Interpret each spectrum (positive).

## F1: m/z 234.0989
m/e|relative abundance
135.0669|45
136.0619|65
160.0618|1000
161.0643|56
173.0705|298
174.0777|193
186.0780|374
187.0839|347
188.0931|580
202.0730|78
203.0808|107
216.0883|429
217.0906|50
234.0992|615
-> Ion C10H12N5O2+, likely [M+H]+ of C10H11N5O2; structure open. Elutes at 0.4 min.
Assigned peaks: 135.0669: C6H7N4+ (loss of C4H5NO2); 136.0619: C5H6N5+ (loss of C5H6O2); 160.0618: C7H6N5+ (loss of C3H6O2); 174.0777: C8H8N5+ (loss of C2H4O2); 186.0780: C9H8N5+ (loss of CH4O2); 188.0931: C9H10N5+ (loss of CH2O2); 202.0730: C9H8N5O+ (loss of CH4O); 203.0808: C9H9N5O+•; 216.0883: C10H10N5O+ (loss of H2O); 234.0992: precursor

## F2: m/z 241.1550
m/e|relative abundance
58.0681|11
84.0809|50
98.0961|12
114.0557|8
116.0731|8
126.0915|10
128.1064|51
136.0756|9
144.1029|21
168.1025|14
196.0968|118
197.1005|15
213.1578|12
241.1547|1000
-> Composition C12H21N2O3+; not identified further. Elutes at 0.4 min.
Assigned peaks: 84.0809: C5H10N+; 98.0961: C6H12N+; 114.0557: C5H8NO2+; 126.0915: C7H12NO+; 128.1064: C7H14NO+; 136.0756: C8H10NO+; 168.1025: C9H14NO2+ (loss of C3H7NO); 196.0968: C10H14NO3+ (loss of C2H7N); 241.1547: precursor

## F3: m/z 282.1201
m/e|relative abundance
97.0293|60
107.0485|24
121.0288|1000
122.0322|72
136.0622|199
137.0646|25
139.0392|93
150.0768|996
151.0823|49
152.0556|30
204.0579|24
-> Tentative composition C11H16N5O4+. Elutes at 0.5 min.
Assigned peaks: 97.0293: C5H5O2+; 121.0288: C7H5O2+; 136.0622: C5H6N5+; 139.0392: C7H7O3+; 150.0768: C6H8N5+

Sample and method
Source given for the study: food metagenome
Acquired on: maXis
Extract: ethanol
Method: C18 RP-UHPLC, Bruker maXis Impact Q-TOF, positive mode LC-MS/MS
Material: food and beverage
Title: Global Foodomics dataset 3500
